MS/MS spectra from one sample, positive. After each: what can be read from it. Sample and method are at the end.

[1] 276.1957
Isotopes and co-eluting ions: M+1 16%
57.0707[14] [C4H9+], 161.0961[15] [C11H13O+], 177.1274[10] [C12H17O+ loss of C5H9NO],
203.1068[4] [C13H15O2+ loss of C4H11N], 217.1587[7] [C15H21O+ loss of C2H5NO], 220.1331[6] [C13H18NO2+ loss of C4H8],
233.1899[14] [C16H25O+ loss of HNCO], 234.1850[100] [C15H24NO+ loss of C2H2O], 259.1691[5] [C17H23O2+ loss of NH3],
276.1956[38] [precursor]
Ion formula C17H26NO2+; adduct and structure open. Estimated probability 0.93. RT 49 s. CE 35.
Candidates for C17H25NO2 [M+H]+, with the chance of each: CC(C)(C)c1cc(C2CC(=O)N2)cc(C(C)(C)C)c1O (in silico) (0.10); 3-(3,5-ditert-butyl-2-hydroxyphenyl)prop-2-enamide, CC(C)(C)c1cc(C=CC(N)=O)c(O)c(C(C)(C)C)c1 (0.03); not listed (0.87)

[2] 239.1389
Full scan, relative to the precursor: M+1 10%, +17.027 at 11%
56.0502[19] [C3H6N+], 148.1120[10] [C10H14N+ loss of C2H5NO3], 164.1071[7] [C10H14NO+ loss of C2H5NO2],
165.1386[15] [C10H17N2+ loss of C2H2O3], 166.1226[10] [C10H16NO+ loss of C2H3NO2], 176.1069[13] [C11H14NO+ loss of CH5NO2],
193.1335[86] [C11H17N2O+ loss of CH2O2], 212.1280[15] [C11H18NO3+ loss of HCN], 221.1283[24] [C12H17N2O2+ loss of H2O],
239.1387[100] [precursor]
Ion formula C12H19N2O3+; adduct and structure open. Estimated probability 0.98. RT 51 s. CE 35.

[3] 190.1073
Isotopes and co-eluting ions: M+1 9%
70.0658[4] [C4H8N+], 98.0604[37] [C5H8NO+ loss of C3H8O3], 116.0708[100] [C5H10NO2+ loss of C3H6O2],
149.0232[5], 154.0860[2], 167.0065[3],
172.0965[2], 190.1073[39] [precursor]
Ion formula C8H16NO4+; adduct and structure open. Estimated probability 1.00. RT 53 s. CE 35.

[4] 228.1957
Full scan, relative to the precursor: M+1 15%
67.0550[42] [C5H7+], 81.0704[50] [C6H9+], 83.0862[42] [C6H11+],
95.0860[100] [C7H11+], 109.1015[62] [C8H13+], 141.0005[80],
170.0270[65], 175.1483[77] [C13H19+ loss of 2 H2O + NH3], 193.1588[31] [C13H21O+ loss of H2O + NH3],
228.1956[32] [precursor]
Ion formula C13H26NO2+; adduct and structure open. Estimated probability 1.00. RT 54 s. CE 35.

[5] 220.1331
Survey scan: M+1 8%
105.0703[2], 121.0648[2], 133.1013[4],
146.0725[2], 161.0961[100] [C11H13O+ loss of C2H5NO], 164.1071[5] [C10H14NO+ loss of C3H4O],
175.1111[2], 203.1070[7] [C13H15O2+ loss of NH3], 215.7481[8],
220.1330[3] [precursor]
Ion formula C13H18NO2+; adduct and structure open. Estimated probability 0.98. RT 55 s. CE 35.

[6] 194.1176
58.0659[5] [C3H8N+], 59.0498[3], 71.0736[10],
72.0815[100] [C4H10N+], 123.0112[33], 135.0441[17] [C8H7O2+ loss of C3H9N],
141.0215[7], 147.0804[22] [C10H11O+ loss of CH5NO], 164.0373[2],
194.1177[34] [precursor]
Ion formula C11H16NO2+; adduct and structure open. Estimated probability 1.00. RT 56 s. CE 35.

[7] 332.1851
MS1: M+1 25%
69.0705[8] [C5H9+], 91.0548[12] [C7H7+], 131.0857[11] [C10H11+],
174.0923[7] [C11H12NO+], 191.1650[7], 192.2377[6],
216.1387[20] [C14H18NO+], 244.1332[100] [C15H18NO2+ loss of C4H8O2], 262.1441[8] [C15H20NO3+ loss of C4H6O]
Tentative composition C19H26NO4+. Estimated probability 0.78. RT 65 s. CE 35.

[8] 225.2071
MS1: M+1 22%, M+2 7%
70.0658[21] [C4H8N+], 96.0812[100] [C6H10N+], 113.1076[8] [C6H13N2+],
139.1231[21] [C8H15N2+ loss of C4H10N2], 165.1388[7] [C10H17N2+ loss of C2H8N2], 180.1745[8],
208.1806[68] [C12H22N3+ loss of NH3], 218.8436[12], 218.8564[7],
225.2074[65] [precursor]
C12H25N4+; most likely C12H24N4 as [M+H]+. No structure assigned. Estimated probability 0.91. RT 68 s. CE 35.
Candidates for C12H24N4 [M+H]+, with the chance of each: CC1CC2NC(C)NC3NC(C)CC(N1)C23 (0.14); 5,12-dimethyl-1,4,8,11-tetrazacyclotetradeca-4,11-diene, CC1=NCCNCCC(C)=NCCNCC1 (0.10); CC1CC2NC(C)CC3NC(C)CC(N1)N32 (0.04); not listed (0.72)

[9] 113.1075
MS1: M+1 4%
56.0502[5] [C3H6N+ loss of C3H7N], 58.0659[12] [C3H8N+ loss of C3H5N], 70.0658[100] [C4H8N+ loss of C2H5N],
71.0611[2], 72.0815[8] [C4H10N+ loss of C2H3N], 79.0548[5],
85.0766[2], 95.0606[2], 96.0813[69] [C6H10N+ loss of NH3],
113.1076[66] [precursor]
C6H13N2+; most likely C6H12N2 as [M+H]+. No structure assigned. Estimated probability 0.96. RT 76 s. CE 35.

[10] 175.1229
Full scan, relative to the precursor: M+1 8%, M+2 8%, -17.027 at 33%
71.0456[1], 81.0705[1] [C6H9+ loss of C5H6N2], 83.0027[1],
92.1212[2], 105.9231[2], 119.0858[2] [C9H11+ loss of C2H4N2],
133.1012[2] [C10H13+ loss of CH2N2], 146.0837[2] [C9H10N2+•], 160.0993[4] [C10H12N2+•],
175.1230[100] [precursor]
Ion formula C11H15N2+; adduct and structure open. Estimated probability 0.99. RT 81 s. CE 35.

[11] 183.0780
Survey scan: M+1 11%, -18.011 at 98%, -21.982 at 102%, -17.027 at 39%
95.0860[3], 98.9847[100] [H4O4P+ loss of C6H12], 110.0717[11],
116.9951[3], 127.0157[40] [C2H8O4P+ loss of C4H8], 137.0961[4],
140.0106[3], 155.0468[16] [C4H12O4P+ loss of C2H4], 155.1071[3],
166.1346[4]
[M+H]+ of C6H15O4P: Triethyl phosphate, CCOP(=O)(OCC)OCC. Class: Organic phosphoric acids and derivatives. Estimated probability 0.96. RT 93 s. CE 35.
Candidates for C6H15O4P [M+H]+, with the chance of each: Triethyl phosphate, CCOP(=O)(OCC)OCC (0.96); not listed (0.04)

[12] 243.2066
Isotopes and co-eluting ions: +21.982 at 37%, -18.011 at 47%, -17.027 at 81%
69.9031[9], 81.0706[13] [C6H9+], 83.0861[20] [C6H11+],
144.9272[9], 163.1479[9] [C12H19+ loss of CH8N2O2], 165.9493[8],
180.1747[22] [C12H22N+ loss of CH5NO2], 217.1824[68], 226.1799[100] [C13H24NO2+ loss of NH3],
243.2071[23] [precursor]
Ion formula C13H27N2O2+; adduct and structure open. Estimated probability 0.99. RT 94 s. CE 35.

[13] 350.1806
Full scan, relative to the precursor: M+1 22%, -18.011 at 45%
84.0449[17] [C4H6NO+], 96.0448[8] [C5H6NO+], 98.0605[7] [C5H8NO+],
126.0550[38] [C6H8NO2+], 138.0549[100] [C7H8NO2+], 144.0655[21] [C6H10NO3+],
151.0967[5] [C6H15O4+], 168.0655[29] [C8H10NO3+], 186.0763[25] [C8H12NO4+],
332.1692[14]
C15H28NO8+; most likely C15H27NO8 as [M+H]+. No structure assigned. Class: Organooxygen compounds. Estimated probability 0.97. RT 111 s. CE 35.

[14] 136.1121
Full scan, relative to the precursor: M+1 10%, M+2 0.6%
91.0548[5] [C7H7+ loss of C2H7N], 121.0889[2] [C8H11N+•], 136.1121[100] [precursor]
Ion formula C9H14N+; adduct and structure open. Estimated probability 1.00. RT 115 s. CE 35.

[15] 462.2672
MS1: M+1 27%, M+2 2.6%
126.0222[55] [C2H8NO3S+], 159.1170[11] [C12H15+], 199.1483[11] [C15H19+],
208.0640[13] [C7H14NO4S+], 209.1326[16] [C16H17+], 213.1639[11] [C16H21+],
227.1431[14] [C16H19O+], 319.2422[23] [C24H31+], 337.2526[50] [C24H33O+],
462.2673[100] [precursor]
Tentative composition C26H40NO4S+. Estimated probability 0.64. RT 116 s. CE 35.

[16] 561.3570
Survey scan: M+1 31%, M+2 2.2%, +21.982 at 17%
126.0222[25] [C2H8NO3S+], 208.0641[7], 209.1325[10],
227.1433[10] [C16H19O+], 319.2421[14] [C16H35N2O2S+], 337.2527[30] [C16H37N2O3S+],
462.2675[100] [C26H40NO4S+ loss of C2H13NO3], 480.2782[34] [C26H42NO5S+ loss of C2H11NO2], 498.2893[13] [C26H44NO6S+ loss of C2H9NO],
561.3547[14] [precursor]
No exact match. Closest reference: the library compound, CC(CCC(=O)O)C1CCC2C3C(O)CC4CC(NCCS(=O)(=O)O)CCC4(C)C3CC(O)C12C ([M+NH4]+ 533.3255), shifted by +28.0313 (+C2H4). So [M+NH4]+ of C28H49NO7S. The formula is firmer than the structure. RT 121 s. CE 35.

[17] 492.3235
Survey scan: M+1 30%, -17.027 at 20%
57.0706[22] [C4H9+], 64.8837[12], 210.1558[13],
251.0470[88] [C12H12O4P+], 307.1089[74], 309.6659[12],
363.1719[100] [C20H28O4P+], 419.2350[44] [C24H36O4P+ loss of C4H11N], 438.8175[15],
475.2962[45]
C28H47NO4P+; most likely C28H43O4P as [M+NH4]+. No structure assigned. Estimated probability 0.92. RT 139 s. CE 35.
Candidates for C28H43O4P [M+NH4]+, with the chance of each: bis(2,4-ditert-butylphenyl) hydrogen phosphate, CC(C)(C)c1ccc(OP(=O)(O)Oc2ccc(C(C)(C)C)cc2C(C)(C)C)c(C(C)(C)C)c1 (0.53); bis(2,6-ditert-butylphenyl) hydrogen phosphate, CC(C)(C)c1cccc(C(C)(C)C)c1OP(=O)(O)Oc1c(C(C)(C)C)cccc1C(C)(C)C (0.04); bis(3,5-ditert-butylphenyl) hydrogen phosphate, CC(C)(C)c1cc(OP(=O)(O)Oc2cc(C(C)(C)C)cc(C(C)(C)C)c2)cc(C(C)(C)C)c1 (0.03); not listed (0.40)

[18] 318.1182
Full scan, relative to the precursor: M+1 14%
84.0450[28] [C4H6NO+], 98.0605[11] [C5H8NO+], 108.0447[20] [C6H6NO+],
109.0287[7] [C6H5O2+], 126.0551[100] [C6H8NO2+], 138.0550[13] [C7H8NO2+],
168.0655[51] [C8H10NO3+], 215.2510[4], 228.0865[10] [C10H14NO5+ loss of C3H6O3],
318.1181[9] [precursor]
Ion formula C13H20NO8+; adduct and structure open. Estimated probability 1.00. RT 141 s. CE 35.

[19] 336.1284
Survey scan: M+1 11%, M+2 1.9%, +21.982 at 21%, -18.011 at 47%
84.0449[22] [C4H6NO+], 98.0604[10] [C5H8NO+], 108.0447[23] [C6H6NO+],
109.0287[8] [C6H5O2+], 126.0550[100] [C6H8NO2+], 138.0549[13] [C7H8NO2+],
168.0655[53] [C8H10NO3+], 186.0761[4], 228.0863[16] [C10H14NO5+],
318.1182[22] [C13H20NO8+ loss of H2O]
C13H22NO9+; most likely C13H21NO9 as [M+H]+. No structure assigned. Class: Organooxygen compounds. Estimated probability 0.99. RT 142 s. CE 35.

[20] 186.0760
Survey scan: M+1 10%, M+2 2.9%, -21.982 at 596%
84.0450[57] [C4H6NO+], 100.0398[20] [C4H6NO2+ loss of C4H6O2], 112.0396[100] [C5H6NO2+ loss of C3H6O2],
116.1073[2], 126.0553[3], 130.0500[72] [C5H8NO3+ loss of C3H4O],
138.0548[3], 140.0342[31] [C6H6NO3+ loss of C2H6O], 144.0653[3],
186.0760[8] [precursor]
Ion formula C8H12NO4+; adduct and structure open. Estimated probability 0.99. RT 144 s. CE 35.

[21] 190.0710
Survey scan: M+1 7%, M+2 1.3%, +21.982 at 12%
55.0186[5] [C3H3O+], 84.0449[9] [C4H6NO+], 87.0446[17] [C4H7O2+],
98.0604[25] [C5H8NO+ loss of C2H4O4], 112.0396[28] [C5H6NO2+ loss of C2H6O3], 115.0392[100] [C5H7O3+ loss of C2H5NO2],
116.0708[59] [C5H10NO2+ loss of C2H2O3], 130.0499[16] [C5H8NO3+ loss of C2H4O2], 140.0342[10] [C6H6NO3+ loss of CH6O2],
158.0448[31] [C6H8NO4+ loss of CH4O]
C7H12NO5+; most likely C7H11NO5 as [M+H]+. No structure assigned. Estimated probability 0.99. RT 145 s. CE 35.

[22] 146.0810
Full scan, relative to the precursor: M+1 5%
62.9298[6], 64.9280[4], 71.0498[63] [C4H7O+ loss of C2H5NO2],
73.0440[6], 76.0400[100] [C2H6NO2+ loss of C4H6O], 94.0068[5],
109.0081[5], 121.9662[14], 122.9696[7],
123.9647[18]
C6H12NO3+; most likely C6H11NO3 as [M+H]+. No structure assigned. Estimated probability 0.99. RT 146 s. CE 35.
Candidates for C6H11NO3 [M+H]+, with the chance of each: N-butyrylglycine, CCCC(=O)NCC(=O)O (0.08); N-Isobutyrylglycine, CC(C)C(=O)NCC(=O)O (0.04); not listed (0.88)

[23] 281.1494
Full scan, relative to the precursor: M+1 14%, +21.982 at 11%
72.9832[1], 84.0814[12] [C5H10N+], 91.0548[100] [C7H7+],
128.0707[2], 130.0864[5] [C6H12NO2+], 174.1282[2],
220.1333[9] [C13H18NO2+ loss of CH3NO2], 221.0184[3], 237.1599[18] [C13H21N2O2+ loss of CO2],
281.1495[17] [precursor]
C14H21N2O4+; most likely C14H20N2O4 as [M+H]+. No structure assigned. Estimated probability 0.99. RT 148 s. CE 35.
Candidates for C14H20N2O4 [M+H]+, with the chance of each: Z-Lys-OH, NCCCCC(NC(=O)OCc1ccccc1)C(=O)O (0.19); N6-(Benzyloxycarbonyl)-lysine(ZLys), NC(CCCCNC(=O)OCc1ccccc1)C(=O)O (0.10); not listed (0.71)

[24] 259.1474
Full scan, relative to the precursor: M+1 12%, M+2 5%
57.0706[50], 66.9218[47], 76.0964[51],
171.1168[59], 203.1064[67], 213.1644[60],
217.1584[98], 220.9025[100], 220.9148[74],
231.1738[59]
Unknown. RT 149 s. CE 35.

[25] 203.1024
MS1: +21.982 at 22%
71.0498[32] [C4H7O+], 73.0373[12], 73.0568[9],
76.0400[28] [C2H6NO2+], 100.0761[64] [C5H10NO+], 128.0707[100] [C6H10NO2+ loss of C2H5NO2],
128.9539[16], 133.0608[27] [C4H9N2O3+ loss of C4H6O], 144.9273[10],
161.0960[60]
C8H15N2O4+; most likely C8H14N2O4 as [M+H]+. No structure assigned. Class: Carboxylic acids and derivatives. Estimated probability 0.97. RT 158 s. CE 35.
Candidates for C8H14N2O4 [M+H]+, with the chance of each: CC(C)C(=O)NCC(=O)NCC(=O)O (0.14); 2-[[2-(butanoylamino)acetyl]amino]acetic acid, CCCC(=O)NCC(=O)NCC(=O)O (in silico) (0.05); not listed (0.81)

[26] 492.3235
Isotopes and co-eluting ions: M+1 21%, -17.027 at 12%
57.0707[12] [C4H9+], 88.0201[9], 105.9137[10],
251.0466[56] [C12H12O4P+], 301.9788[14], 307.1093[54] [C16H20O4P+],
363.1723[100] [C20H28O4P+], 419.2349[39] [C24H36O4P+ loss of C4H11N], 441.6952[9],
475.2974[39] [C28H44O4P+ loss of NH3]
C28H47NO4P+; most likely C28H43O4P as [M+NH4]+. No structure assigned. Estimated probability 0.92. RT 160 s. CE 35.
Candidates for C28H43O4P [M+NH4]+, with the chance of each: bis(2,4-ditert-butylphenyl) hydrogen phosphate, CC(C)(C)c1ccc(OP(=O)(O)Oc2ccc(C(C)(C)C)cc2C(C)(C)C)c(C(C)(C)C)c1 (0.53); bis(2,6-ditert-butylphenyl) hydrogen phosphate, CC(C)(C)c1cccc(C(C)(C)C)c1OP(=O)(O)Oc1c(C(C)(C)C)cccc1C(C)(C)C (0.04); bis(3,5-ditert-butylphenyl) hydrogen phosphate, CC(C)(C)c1cc(OP(=O)(O)Oc2cc(C(C)(C)C)cc(C(C)(C)C)c2)cc(C(C)(C)C)c1 (0.03); not listed (0.40)

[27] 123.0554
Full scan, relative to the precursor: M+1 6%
80.0501[9] [C5H6N+ loss of HNCO], 82.0143[1], 96.0448[2] [C5H6NO+ loss of HCN],
100.0248[2], 106.0290[1] [C6H4NO+ loss of NH3], 118.0352[1],
123.0555[100] [precursor]
[M+H]+ of C6H6N2O: Nicotinamide, NC(=O)c1cccnc1. Class: Pyridines and derivatives. Estimated probability 0.90. RT 168 s. CE 35.
Candidates for C6H6N2O [M+H]+, with the chance of each: Nicotinamide, NC(=O)c1cccnc1 (0.90); Isonicotinamide, NC(=O)c1ccncc1 (0.04); not listed (0.06)

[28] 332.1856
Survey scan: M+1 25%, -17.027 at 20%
91.0548[8] [C7H7+], 93.0703[7] [C7H9+], 131.0858[9] [C10H11+],
163.0893[6], 172.0379[5], 216.1384[17] [C14H18NO+],
226.8984[6], 244.1333[100] [C15H18NO2+ loss of C4H8O2], 262.1442[15] [C15H20NO3+ loss of C4H6O],
332.1847[8] [precursor]
Tentative composition C19H26NO4+. Estimated probability 0.78. RT 183 s. CE 35.

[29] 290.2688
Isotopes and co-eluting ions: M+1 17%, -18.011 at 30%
72.8922[4], 74.0606[6] [C3H8NO+], 79.8975[4],
88.0762[12] [C4H10NO+], 118.0863[8] [C5H12NO2+], 138.0549[8],
144.9272[5], 205.0610[4], 242.2478[29] [C15H32NO+ loss of CH4O2],
290.2686[100] [precursor]
Ion formula C16H36NO3+; adduct and structure open. Estimated probability 1.00. RT 192 s. CE 35.
Candidates for C16H35NO3 [M+H]+, with the chance of each: N,N-bis(2-hydroxyethyl)dodecan-1-amine oxide, CCCCCCCCCCCC[N+]([O-])(CCO)CCO (0.34); not listed (0.66)

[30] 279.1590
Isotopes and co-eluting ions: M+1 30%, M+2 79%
57.0706[15] [C4H9+], 80.8894[8], 149.0234[100] [C8H5O3+],
171.8826[9], 180.9813[12], 226.8957[14],
267.9716[10]
C16H23O4+; most likely C16H22O4 as [M+H]+. No structure assigned. Class: Benzene and substituted derivatives. Estimated probability 0.95. RT 192 s. CE 35.
Candidates for C16H22O4 [M+H]+, with the chance of each: Dibutyl phthalate, CCCCOC(=O)c1ccccc1C(=O)OCCCC (0.30); Diisobutyl phthalate, CC(C)COC(=O)c1ccccc1C(=O)OCC(C)C (0.13); not listed (0.57)

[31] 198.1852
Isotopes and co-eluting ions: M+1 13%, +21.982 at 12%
57.0707[1] [C4H9+], 69.0706[2] [C5H9+], 83.0861[2] [C6H11+],
97.1017[2] [C7H13+], 138.0916[1], 152.1073[2],
163.0863[1], 163.1478[1] [C12H19+ loss of H2O + NH3], 181.1588[1] [C12H21O+ loss of NH3],
198.1853[100] [precursor]
Ion formula C12H24NO+; adduct and structure open. Estimated probability 0.95. RT 233 s. CE 35.

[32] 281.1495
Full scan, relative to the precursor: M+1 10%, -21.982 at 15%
84.0815[11] [C5H10N+], 91.0548[100] [C7H7+], 128.0711[3],
130.0864[5] [C6H12NO2+], 131.8930[2], 170.9489[2],
219.1488[2], 220.1331[13] [C13H18NO2+ loss of CH3NO2], 237.1596[13] [C13H21N2O2+ loss of CO2],
281.1491[15] [precursor]
C14H21N2O4+; most likely C14H20N2O4 as [M+H]+. No structure assigned. Estimated probability 0.99. RT 247 s. CE 35.
Candidates for C14H20N2O4 [M+H]+, with the chance of each: Z-Lys-OH, NCCCCC(NC(=O)OCc1ccccc1)C(=O)O (0.19); N6-(Benzyloxycarbonyl)-lysine(ZLys), NC(CCCCNC(=O)OCc1ccccc1)C(=O)O (0.10); not listed (0.71)

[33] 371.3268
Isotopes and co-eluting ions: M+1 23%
57.0707[6] [C4H9+], 69.0706[6] [C5H9+], 71.0863[6] [C5H11+],
95.0860[6] [C7H11+], 97.1016[5] [C7H13+], 136.0620[13],
142.1597[4] [C9H20N+], 268.2636[100] [C17H34NO+], 336.3257[7],
353.3531[10]
Ion formula C21H43N2O3+; adduct and structure open. Estimated probability 0.97. RT 256 s. CE 35.

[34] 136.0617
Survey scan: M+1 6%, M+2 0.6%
94.0405[1] [C4H4N3+ loss of CH2N2], 119.0354[1] [C5H3N4+ loss of NH3], 121.0887[1],
136.0618[100] [precursor]
Ion formula C5H6N5+; adduct and structure open. Estimated probability 1.00. RT 298 s. CE 35.

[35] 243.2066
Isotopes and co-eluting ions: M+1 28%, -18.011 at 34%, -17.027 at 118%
57.9839[11], 83.0860[13] [C6H11+], 85.1020[9] [C6H13+],
97.1016[12] [C7H13+], 163.1479[9] [C12H19+ loss of CH8N2O2], 180.1749[16] [C12H22N+ loss of CH5NO2],
205.8120[9], 226.1799[100] [C13H24NO2+ loss of NH3], 226.9213[10],
243.2070[24] [precursor]
Ion formula C13H27N2O2+; adduct and structure open. Estimated probability 0.91. RT 305 s. CE 35.

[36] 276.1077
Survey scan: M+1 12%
84.0450[11] [C4H6NO+], 96.0449[8] [C5H6NO+], 98.0605[7] [C5H8NO+],
126.0551[28] [C6H8NO2+], 138.0550[100] [C7H8NO2+], 144.0656[25] [C6H10NO3+],
168.0656[23] [C8H10NO3+], 186.0762[19] [C8H12NO4+ loss of C3H6O3], 234.1852[28],
276.1078[10] [precursor]
Ion formula C11H18NO7+; adduct and structure open. Class: Organooxygen compounds. Estimated probability 1.00. RT 413 s. CE 35.

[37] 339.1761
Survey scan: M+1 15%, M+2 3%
126.0551[40] [C6H8NO2+], 138.0550[100] [C7H8NO2+], 144.0656[32] [C6H10NO3+],
161.0962[12] [C11H13O+], 168.0656[33] [C8H10NO3+], 186.0762[36] [C8H12NO4+],
234.1853[10], 276.1078[77] [C11H18NO7+ loss of C2H9NO], 276.1960[29],
294.1177[11]
C13H27N2O8+; most likely C13H23NO8 as [M+NH4]+. No structure assigned. Estimated probability 0.91. RT 431 s. CE 35.

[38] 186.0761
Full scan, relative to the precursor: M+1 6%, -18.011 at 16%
96.0449[12] [C5H6NO+ loss of C3H6O3], 97.0289[6] [C5H5O2+ loss of C3H7NO2], 98.0605[12] [C5H8NO+ loss of C3H4O3],
109.0287[5] [C6H5O2+ loss of C2H7NO2], 126.0551[29] [C6H8NO2+ loss of C2H4O2], 127.0391[5] [C6H7O3+ loss of C2H5NO],
138.0550[100] [C7H8NO2+ loss of CH4O2], 144.0656[43] [C6H10NO3+ loss of C2H2O], 168.0656[17] [C8H10NO3+ loss of H2O],
186.0762[27] [precursor]
Ion formula C8H12NO4+; adduct and structure open. Estimated probability 1.00. Co-elutes with scan 37, which gives this ion as a fragment: possibly formed in the source. RT 432 s. CE 35.

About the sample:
MS platform: Q Exactive
Material: standard mix of compounds in water
Method: HILIC positive mode DDA
Run type: standard
Sample metadata: sample source: Standards; chromatography: HILIC; SeQuant ZIC- pHILIC (150 x 2.1mm,5um)
Project: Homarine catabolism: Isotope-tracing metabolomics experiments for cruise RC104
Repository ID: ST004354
